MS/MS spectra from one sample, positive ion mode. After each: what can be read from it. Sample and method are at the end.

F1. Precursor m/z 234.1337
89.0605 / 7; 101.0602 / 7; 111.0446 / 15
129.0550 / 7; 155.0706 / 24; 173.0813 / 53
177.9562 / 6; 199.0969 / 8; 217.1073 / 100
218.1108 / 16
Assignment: Composition C10H20NO5+; not identified further. (p = 1.00). It comes off at 19.0 min. Energy setting: 30.
Peaks:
m/z 217.1073 C10H17O5+ (NH3 lost)
m/z 199.0969 C10H15O4+ (H2O + NH3 lost)
m/z 173.0813 C8H13O4+ (C2H7NO lost)
m/z 155.0706 C8H11O3+ (C2H9NO2 lost)
m/z 129.0550 C6H9O3+ (C4H11NO2 lost)
m/z 111.0446 C6H7O2+ (C4H13NO3 lost)
m/z 101.0602 C5H9O2+ (C5H11NO3 lost)
m/z 89.0605 C4H9O2+ (C6H11NO3 lost)

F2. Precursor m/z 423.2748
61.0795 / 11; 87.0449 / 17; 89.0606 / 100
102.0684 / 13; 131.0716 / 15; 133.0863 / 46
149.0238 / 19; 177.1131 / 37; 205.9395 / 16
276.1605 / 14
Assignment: No confident match or formula. It comes off at 20.0 min. Energy setting: 30.

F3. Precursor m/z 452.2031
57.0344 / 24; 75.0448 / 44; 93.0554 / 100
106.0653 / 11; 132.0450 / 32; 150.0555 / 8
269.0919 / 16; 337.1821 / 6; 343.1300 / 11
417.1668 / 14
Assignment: C21H30N3O8+; most likely C21H26N2O8 as [M+NH4]+. No structure assigned. Likely class: Benzene and substituted derivatives. (p = 0.95). It comes off at 20.0 min. Energy setting: 30.
Peaks:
m/z 417.1668 C21H25N2O7+ (H2O + NH3 lost)
m/z 343.1300 C18H19N2O5+ (C3H11NO3 lost)
m/z 150.0555 C8H8NO2+
m/z 132.0450 C8H6NO+
m/z 106.0653 C7H8N+
m/z 93.0554 C3H9O3+
m/z 75.0448 C3H7O2+
m/z 57.0344 C3H5O+
Chance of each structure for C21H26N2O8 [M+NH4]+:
O=C(Nc1ccc(Cc2ccc(NC(=O)OCC(O)CO)cc2)cc1)OCC(O)CO (in silico) 21%
O=C(Nc1ccc(Cc2ccc(NC(=O)OC(CO)CO)cc2)cc1)OC(CO)CO 6%
not listed 73%

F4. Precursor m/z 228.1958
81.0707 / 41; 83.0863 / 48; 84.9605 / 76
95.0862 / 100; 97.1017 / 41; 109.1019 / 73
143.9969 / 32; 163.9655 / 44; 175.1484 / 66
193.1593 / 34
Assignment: Composition C13H26NO2+; not identified further. Likely class: Fatty Acyls. (p = 1.00). It comes off at 19.6 min. Energy setting: 30.
Peaks:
m/z 193.1593 C13H21O+ (H2O + NH3 lost)
m/z 175.1484 C13H19+ (2 H2O + NH3 lost)
m/z 109.1019 C8H13+ (C5H13NO2 lost)
m/z 97.1017 C7H13+ (C6H13NO2 lost)
m/z 95.0862 C7H11+ (C6H15NO2 lost)
m/z 83.0863 C6H11+ (C7H15NO2 lost)
m/z 81.0707 C6H9+ (C7H17NO2 lost)

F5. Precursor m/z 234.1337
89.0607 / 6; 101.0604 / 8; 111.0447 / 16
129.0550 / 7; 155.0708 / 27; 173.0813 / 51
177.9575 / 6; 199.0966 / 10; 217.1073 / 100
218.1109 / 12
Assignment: Composition C10H20NO5+; not identified further. (p = 1.00). It comes off at 19.8 min. Energy setting: 30.
Peaks:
m/z 217.1073 C10H17O5+ (NH3 lost)
m/z 199.0966 C10H15O4+ (H2O + NH3 lost)
m/z 173.0813 C8H13O4+ (C2H7NO lost)
m/z 155.0708 C8H11O3+ (C2H9NO2 lost)
m/z 129.0550 C6H9O3+ (C4H11NO2 lost)
m/z 111.0447 C6H7O2+ (C4H13NO3 lost)
m/z 101.0604 C5H9O2+ (C5H11NO3 lost)
m/z 89.0607 C4H9O2+ (C6H11NO3 lost)

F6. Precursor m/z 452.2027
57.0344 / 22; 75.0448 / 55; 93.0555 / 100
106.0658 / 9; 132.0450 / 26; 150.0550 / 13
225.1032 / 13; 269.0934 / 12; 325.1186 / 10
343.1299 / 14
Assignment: C21H30N3O8+; most likely C21H26N2O8 as [M+NH4]+. No structure assigned. (p = 0.94). It comes off at 19.4 min. Energy setting: 30.
Peaks:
m/z 343.1299 C18H19N2O5+ (C3H11NO3 lost)
m/z 325.1186 C18H17N2O4+ (C3H13NO4 lost)
m/z 225.1032 C14H13N2O+
m/z 150.0550 C8H8NO2+
m/z 132.0450 C8H6NO+
m/z 106.0658 C7H8N+
m/z 93.0555 C3H9O3+
m/z 75.0448 C3H7O2+
m/z 57.0344 C3H5O+
Chance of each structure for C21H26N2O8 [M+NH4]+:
O=C(Nc1ccc(Cc2ccc(NC(=O)OCC(O)CO)cc2)cc1)OCC(O)CO (in silico) 21%
O=C(Nc1ccc(Cc2ccc(NC(=O)OC(CO)CO)cc2)cc1)OC(CO)CO 6%
not listed 73%

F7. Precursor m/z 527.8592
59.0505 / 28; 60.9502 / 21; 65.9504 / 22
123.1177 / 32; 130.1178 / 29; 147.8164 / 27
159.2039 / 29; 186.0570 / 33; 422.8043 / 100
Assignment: Not annotated. It comes off at 20.0 min. Energy setting: 30.

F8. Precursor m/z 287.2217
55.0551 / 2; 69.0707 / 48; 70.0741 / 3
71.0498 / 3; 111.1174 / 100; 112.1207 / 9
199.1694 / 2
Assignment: Best structure, with high confidence: 2,2,4-Trimethyl-1,3-pentadienol diisobutyrate, CC(C)C(=O)OCC(C)(C)C(OC(=O)C(C)C)C(C)C (C16H30O4, [M+H]+). Likely class: Carboxylic acids and derivatives. (p = 0.93). It comes off at 19.9 min. Energy setting: 30.
Peaks:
m/z 111.1174 C8H15+ (C8H16O4 lost)
m/z 69.0707 C5H9+
Chance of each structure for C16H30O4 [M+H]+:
2,2,4-Trimethyl-1,3-pentadienol diisobutyrate, CC(C)C(=O)OCC(C)(C)C(OC(=O)C(C)C)C(C)C 93%
not listed 7%

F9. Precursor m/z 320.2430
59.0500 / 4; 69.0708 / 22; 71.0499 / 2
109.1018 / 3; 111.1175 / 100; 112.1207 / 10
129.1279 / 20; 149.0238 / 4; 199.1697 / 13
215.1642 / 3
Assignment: C16H34NO5+; most likely C16H30O5 as [M+NH4]+. No structure assigned. (p = 0.96). It comes off at 20.0 min. Energy setting: 30.
Peaks:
m/z 199.1697 C12H23O2+ (C4H11NO3 lost)
m/z 129.1279 C8H17O+ (C8H17NO4 lost)
m/z 111.1175 C8H15+
m/z 69.0708 C5H9+

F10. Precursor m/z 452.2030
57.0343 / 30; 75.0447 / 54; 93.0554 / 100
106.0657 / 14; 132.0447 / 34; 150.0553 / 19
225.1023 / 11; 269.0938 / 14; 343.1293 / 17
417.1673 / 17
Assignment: C21H30N3O8+; most likely C21H26N2O8 as [M+NH4]+. No structure assigned. Likely class: Benzene and substituted derivatives. (p = 0.95). It comes off at 19.7 min. Energy setting: 30.
Peaks:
m/z 417.1673 C21H25N2O7+ (H2O + NH3 lost)
m/z 343.1293 C18H19N2O5+ (C3H11NO3 lost)
m/z 225.1023 C14H13N2O+
m/z 150.0553 C8H8NO2+
m/z 132.0447 C8H6NO+
m/z 106.0657 C7H8N+
m/z 93.0554 C3H9O3+
m/z 75.0447 C3H7O2+
m/z 57.0343 C3H5O+
Chance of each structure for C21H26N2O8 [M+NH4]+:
O=C(Nc1ccc(Cc2ccc(NC(=O)OCC(O)CO)cc2)cc1)OCC(O)CO (in silico) 21%
O=C(Nc1ccc(Cc2ccc(NC(=O)OC(CO)CO)cc2)cc1)OC(CO)CO 6%
not listed 73%

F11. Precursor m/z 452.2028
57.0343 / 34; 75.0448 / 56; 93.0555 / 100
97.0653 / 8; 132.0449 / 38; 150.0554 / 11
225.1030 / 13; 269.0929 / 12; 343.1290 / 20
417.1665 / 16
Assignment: C21H30N3O8+; most likely C21H26N2O8 as [M+NH4]+. No structure assigned. Likely class: Benzene and substituted derivatives. (p = 0.94). It comes off at 18.6 min. Energy setting: 30.
Peaks:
m/z 417.1665 C21H25N2O7+ (H2O + NH3 lost)
m/z 343.1290 C18H19N2O5+ (C3H11NO3 lost)
m/z 225.1030 C14H13N2O+
m/z 150.0554 C8H8NO2+
m/z 132.0449 C8H6NO+
m/z 97.0653 C6H9O+
m/z 93.0555 C3H9O3+
m/z 75.0448 C3H7O2+
m/z 57.0343 C3H5O+
Chance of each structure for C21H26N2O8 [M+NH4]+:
O=C(Nc1ccc(Cc2ccc(NC(=O)OCC(O)CO)cc2)cc1)OCC(O)CO (in silico) 21%
O=C(Nc1ccc(Cc2ccc(NC(=O)OC(CO)CO)cc2)cc1)OC(CO)CO 6%
not listed 73%

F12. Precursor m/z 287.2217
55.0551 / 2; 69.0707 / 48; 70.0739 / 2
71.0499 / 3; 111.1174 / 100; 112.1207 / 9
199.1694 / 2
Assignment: Best structure, with high confidence: 2,2,4-Trimethyl-1,3-pentadienol diisobutyrate, CC(C)C(=O)OCC(C)(C)C(OC(=O)C(C)C)C(C)C (C16H30O4, [M+H]+). Likely class: Carboxylic acids and derivatives. (p = 0.93). It comes off at 19.0 min. Energy setting: 30.
Peaks:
m/z 111.1174 C8H15+ (C8H16O4 lost)
m/z 69.0707 C5H9+
Chance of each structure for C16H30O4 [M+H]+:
2,2,4-Trimethyl-1,3-pentadienol diisobutyrate, CC(C)C(=O)OCC(C)(C)C(OC(=O)C(C)C)C(C)C 93%
not listed 7%

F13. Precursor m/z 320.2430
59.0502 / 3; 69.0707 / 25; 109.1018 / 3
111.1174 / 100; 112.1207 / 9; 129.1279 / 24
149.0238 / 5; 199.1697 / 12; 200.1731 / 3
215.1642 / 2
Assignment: C16H34NO5+; most likely C16H30O5 as [M+NH4]+. No structure assigned. (p = 0.95). It comes off at 19.4 min. Energy setting: 30.
Peaks:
m/z 199.1697 C12H23O2+ (C4H11NO3 lost)
m/z 129.1279 C8H17O+ (C8H17NO4 lost)
m/z 111.1174 C8H15+
m/z 69.0707 C5H9+

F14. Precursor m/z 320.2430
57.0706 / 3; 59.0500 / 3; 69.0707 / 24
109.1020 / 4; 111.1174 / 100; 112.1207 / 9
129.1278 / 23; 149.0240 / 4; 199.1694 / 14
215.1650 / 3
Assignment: C16H34NO5+; most likely C16H30O5 as [M+NH4]+. No structure assigned. (p = 0.95). It comes off at 18.8 min. Energy setting: 30.
Peaks:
m/z 199.1694 C12H23O2+ (C4H11NO3 lost)
m/z 129.1278 C8H17O+ (C8H17NO4 lost)
m/z 111.1174 C8H15+
m/z 69.0707 C5H9+

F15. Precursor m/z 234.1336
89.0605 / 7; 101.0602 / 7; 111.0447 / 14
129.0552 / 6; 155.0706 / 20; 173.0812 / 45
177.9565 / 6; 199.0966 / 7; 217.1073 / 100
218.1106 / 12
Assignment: Composition C10H20NO5+; not identified further. (p = 1.00). It comes off at 19.3 min. Energy setting: 30.
Peaks:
m/z 217.1073 C10H17O5+ (NH3 lost)
m/z 199.0966 C10H15O4+ (H2O + NH3 lost)
m/z 173.0812 C8H13O4+ (C2H7NO lost)
m/z 155.0706 C8H11O3+ (C2H9NO2 lost)
m/z 129.0552 C6H9O3+ (C4H11NO2 lost)
m/z 111.0447 C6H7O2+ (C4H13NO3 lost)
m/z 101.0602 C5H9O2+ (C5H11NO3 lost)
m/z 89.0605 C4H9O2+ (C6H11NO3 lost)

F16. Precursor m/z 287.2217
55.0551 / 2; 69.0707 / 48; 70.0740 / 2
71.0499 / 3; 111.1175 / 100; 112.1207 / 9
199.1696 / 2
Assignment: Best structure, with high confidence: 2,2,4-Trimethyl-1,3-pentadienol diisobutyrate, CC(C)C(=O)OCC(C)(C)C(OC(=O)C(C)C)C(C)C (C16H30O4, [M+H]+). Likely class: Carboxylic acids and derivatives. (p = 0.93). It comes off at 18.7 min. Energy setting: 30.
Peaks:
m/z 111.1175 C8H15+ (C8H16O4 lost)
m/z 69.0707 C5H9+
Chance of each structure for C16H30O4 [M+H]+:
2,2,4-Trimethyl-1,3-pentadienol diisobutyrate, CC(C)C(=O)OCC(C)(C)C(OC(=O)C(C)C)C(C)C 93%
not listed 7%

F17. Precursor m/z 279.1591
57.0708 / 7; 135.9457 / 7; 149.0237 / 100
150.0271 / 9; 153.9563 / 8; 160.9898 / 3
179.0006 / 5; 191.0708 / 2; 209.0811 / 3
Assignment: C16H23O4+; most likely C16H22O4 as [M+H]+. No structure assigned. Likely class: Benzene and substituted derivatives. (p = 1.00). It comes off at 19.3 min. Energy setting: 30.
Peaks:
m/z 149.0237 C8H5O3+ (C8H18O lost)
m/z 57.0708 C4H9+
Chance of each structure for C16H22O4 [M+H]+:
Dibutyl phthalate, CCCCOC(=O)c1ccccc1C(=O)OCCCC 30%
Diisobutyl phthalate, CC(C)COC(=O)c1ccccc1C(=O)OCC(C)C 9%
not listed 61%

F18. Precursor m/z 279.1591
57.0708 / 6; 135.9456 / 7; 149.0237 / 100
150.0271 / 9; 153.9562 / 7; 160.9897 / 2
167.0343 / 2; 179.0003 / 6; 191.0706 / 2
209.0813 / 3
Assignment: C16H23O4+; most likely C16H22O4 as [M+H]+. No structure assigned. Likely class: Benzene and substituted derivatives. (p = 1.00). It comes off at 19.6 min. Energy setting: 30.
Peaks:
m/z 149.0237 C8H5O3+ (C8H18O lost)
m/z 57.0708 C4H9+
Chance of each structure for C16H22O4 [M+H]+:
Dibutyl phthalate, CCCCOC(=O)c1ccccc1C(=O)OCCCC 30%
Diisobutyl phthalate, CC(C)COC(=O)c1ccccc1C(=O)OCC(C)C 9%
not listed 61%

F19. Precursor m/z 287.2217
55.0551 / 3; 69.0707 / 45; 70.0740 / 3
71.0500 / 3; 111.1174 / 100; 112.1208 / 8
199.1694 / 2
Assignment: Best structure, with high confidence: 2,2,4-Trimethyl-1,3-pentadienol diisobutyrate, CC(C)C(=O)OCC(C)(C)C(OC(=O)C(C)C)C(C)C (C16H30O4, [M+H]+). Likely class: Carboxylic acids and derivatives. (p = 0.93). It comes off at 19.6 min. Energy setting: 30.
Peaks:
m/z 111.1174 C8H15+ (C8H16O4 lost)
m/z 69.0707 C5H9+
Chance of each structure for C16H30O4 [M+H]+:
2,2,4-Trimethyl-1,3-pentadienol diisobutyrate, CC(C)C(=O)OCC(C)(C)C(OC(=O)C(C)C)C(C)C 93%
not listed 7%

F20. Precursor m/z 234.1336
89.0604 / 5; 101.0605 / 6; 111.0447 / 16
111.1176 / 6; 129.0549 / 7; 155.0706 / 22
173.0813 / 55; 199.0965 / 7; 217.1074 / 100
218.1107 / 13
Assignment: Composition C10H20NO5+; not identified further. (p = 1.00). It comes off at 20.1 min. Energy setting: 30.
Peaks:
m/z 217.1074 C10H17O5+ (NH3 lost)
m/z 199.0965 C10H15O4+ (H2O + NH3 lost)
m/z 173.0813 C8H13O4+ (C2H7NO lost)
m/z 155.0706 C8H11O3+ (C2H9NO2 lost)
m/z 129.0549 C6H9O3+ (C4H11NO2 lost)
m/z 111.1176 C8H15+ (C2H5NO5 lost)
m/z 111.0447 C6H7O2+ (C4H13NO3 lost)
m/z 101.0605 C5H9O2+ (C5H11NO3 lost)
m/z 89.0604 C4H9O2+ (C6H11NO3 lost)

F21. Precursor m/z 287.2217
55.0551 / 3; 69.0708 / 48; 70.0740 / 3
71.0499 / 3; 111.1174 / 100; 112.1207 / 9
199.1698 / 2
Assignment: Best structure, with high confidence: 2,2,4-Trimethyl-1,3-pentadienol diisobutyrate, CC(C)C(=O)OCC(C)(C)C(OC(=O)C(C)C)C(C)C (C16H30O4, [M+H]+). (p = 0.93). It comes off at 20.2 min. Energy setting: 30.
Peaks:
m/z 111.1174 C8H15+ (C8H16O4 lost)
m/z 69.0708 C5H9+
Chance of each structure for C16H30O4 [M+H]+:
2,2,4-Trimethyl-1,3-pentadienol diisobutyrate, CC(C)C(=O)OCC(C)(C)C(OC(=O)C(C)C)C(C)C 93%
not listed 7%

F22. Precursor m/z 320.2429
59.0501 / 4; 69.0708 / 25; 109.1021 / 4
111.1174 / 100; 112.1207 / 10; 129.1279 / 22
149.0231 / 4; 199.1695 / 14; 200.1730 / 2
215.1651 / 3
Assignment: C16H34NO5+; most likely C16H30O5 as [M+NH4]+. No structure assigned. (p = 0.96). It comes off at 19.1 min. Energy setting: 30.
Peaks:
m/z 199.1695 C12H23O2+ (C4H11NO3 lost)
m/z 129.1279 C8H17O+ (C8H17NO4 lost)
m/z 111.1174 C8H15+
m/z 109.1021 C8H13+
m/z 69.0708 C5H9+

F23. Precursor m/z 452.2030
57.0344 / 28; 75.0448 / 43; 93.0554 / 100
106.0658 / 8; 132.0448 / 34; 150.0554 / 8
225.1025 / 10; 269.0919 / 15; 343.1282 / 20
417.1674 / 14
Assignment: C21H30N3O8+; most likely C21H26N2O8 as [M+NH4]+. No structure assigned. (p = 0.95). It comes off at 18.9 min. Energy setting: 30.
Peaks:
m/z 417.1674 C21H25N2O7+ (H2O + NH3 lost)
m/z 225.1025 C14H13N2O+
m/z 150.0554 C8H8NO2+
m/z 132.0448 C8H6NO+
m/z 106.0658 C7H8N+
m/z 93.0554 C3H9O3+
m/z 75.0448 C3H7O2+
m/z 57.0344 C3H5O+
Chance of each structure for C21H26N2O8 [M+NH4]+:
O=C(Nc1ccc(Cc2ccc(NC(=O)OCC(O)CO)cc2)cc1)OCC(O)CO (in silico) 21%
O=C(Nc1ccc(Cc2ccc(NC(=O)OC(CO)CO)cc2)cc1)OC(CO)CO 6%
not listed 73%

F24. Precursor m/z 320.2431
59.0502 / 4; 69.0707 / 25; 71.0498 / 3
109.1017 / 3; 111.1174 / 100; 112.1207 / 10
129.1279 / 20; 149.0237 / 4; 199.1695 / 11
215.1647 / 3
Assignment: C16H34NO5+; most likely C16H30O5 as [M+NH4]+. No structure assigned. (p = 0.96). It comes off at 19.7 min. Energy setting: 30.
Peaks:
m/z 199.1695 C12H23O2+ (C4H11NO3 lost)
m/z 129.1279 C8H17O+ (C8H17NO4 lost)
m/z 111.1174 C8H15+
m/z 69.0707 C5H9+

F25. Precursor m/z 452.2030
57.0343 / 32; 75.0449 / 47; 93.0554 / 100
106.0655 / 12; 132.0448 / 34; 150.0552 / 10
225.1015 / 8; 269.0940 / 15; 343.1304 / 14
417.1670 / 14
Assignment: C21H30N3O8+; most likely C21H26N2O8 as [M+NH4]+. No structure assigned. Likely class: Benzene and substituted derivatives. (p = 0.93). It comes off at 19.2 min. Energy setting: 30.
Peaks:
m/z 417.1670 C21H25N2O7+ (H2O + NH3 lost)
m/z 343.1304 C18H19N2O5+ (C3H11NO3 lost)
m/z 150.0552 C8H8NO2+
m/z 132.0448 C8H6NO+
m/z 106.0655 C7H8N+
m/z 93.0554 C3H9O3+
m/z 75.0449 C3H7O2+
m/z 57.0343 C3H5O+
Chance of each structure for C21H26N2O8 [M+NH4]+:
O=C(Nc1ccc(Cc2ccc(NC(=O)OCC(O)CO)cc2)cc1)OCC(O)CO (in silico) 21%
O=C(Nc1ccc(Cc2ccc(NC(=O)OC(CO)CO)cc2)cc1)OC(CO)CO 6%
not listed 73%

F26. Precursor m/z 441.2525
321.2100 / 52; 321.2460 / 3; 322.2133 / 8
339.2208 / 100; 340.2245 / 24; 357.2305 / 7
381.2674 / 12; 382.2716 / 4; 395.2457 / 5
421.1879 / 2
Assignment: No annotation. It comes off at 19.9 min. Energy setting: 30.

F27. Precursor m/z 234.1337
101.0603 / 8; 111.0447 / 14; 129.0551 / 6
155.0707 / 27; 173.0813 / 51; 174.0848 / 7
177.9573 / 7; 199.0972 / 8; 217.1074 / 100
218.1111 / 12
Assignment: Composition C10H20NO5+; not identified further. (p = 1.00). It comes off at 19.5 min. Energy setting: 30.
Peaks:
m/z 217.1074 C10H17O5+ (NH3 lost)
m/z 199.0972 C10H15O4+ (H2O + NH3 lost)
m/z 173.0813 C8H13O4+ (C2H7NO lost)
m/z 155.0707 C8H11O3+ (C2H9NO2 lost)
m/z 129.0551 C6H9O3+ (C4H11NO2 lost)
m/z 111.0447 C6H7O2+ (C4H13NO3 lost)
m/z 101.0603 C5H9O2+ (C5H11NO3 lost)

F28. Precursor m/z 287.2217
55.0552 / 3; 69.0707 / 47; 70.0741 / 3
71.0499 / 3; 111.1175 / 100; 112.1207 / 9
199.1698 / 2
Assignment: Putatively 2,2,4-Trimethyl-1,3-pentadienol diisobutyrate (C16H30O4, [M+H]+): CC(C)C(=O)OCC(C)(C)C(OC(=O)C(C)C)C(C)C. It comes off at 19.3 min. Energy setting: 30.
Peaks:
m/z 111.1175 C8H15+ (C8H16O4 lost)
m/z 71.0499 C4H7O+ from *C(=O)C(C)C
m/z 69.0707 C5H9+
m/z 55.0552 C4H7+

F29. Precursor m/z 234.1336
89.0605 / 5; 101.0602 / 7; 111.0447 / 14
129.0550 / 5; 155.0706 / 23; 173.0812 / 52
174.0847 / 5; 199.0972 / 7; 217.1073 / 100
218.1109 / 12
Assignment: Composition C10H20NO5+; not identified further. (p = 1.00). It comes off at 18.7 min. Energy setting: 30.
Peaks:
m/z 217.1073 C10H17O5+ (NH3 lost)
m/z 199.0972 C10H15O4+ (H2O + NH3 lost)
m/z 173.0812 C8H13O4+ (C2H7NO lost)
m/z 155.0706 C8H11O3+ (C2H9NO2 lost)
m/z 129.0550 C6H9O3+ (C4H11NO2 lost)
m/z 111.0447 C6H7O2+ (C4H13NO3 lost)
m/z 101.0602 C5H9O2+ (C5H11NO3 lost)
m/z 89.0605 C4H9O2+ (C6H11NO3 lost)

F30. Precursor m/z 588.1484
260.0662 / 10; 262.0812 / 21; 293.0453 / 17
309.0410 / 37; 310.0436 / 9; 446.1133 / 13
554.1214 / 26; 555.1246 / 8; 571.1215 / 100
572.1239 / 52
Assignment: No confident match or formula. It comes off at 18.9 min. Energy setting: 30.

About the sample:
Organism listed for the study: Reticulitermes speratus
Instrument: Q Exactive
Run details: isolate: KF_MT552; organism: Reticulitermes speratus; tissue: King food
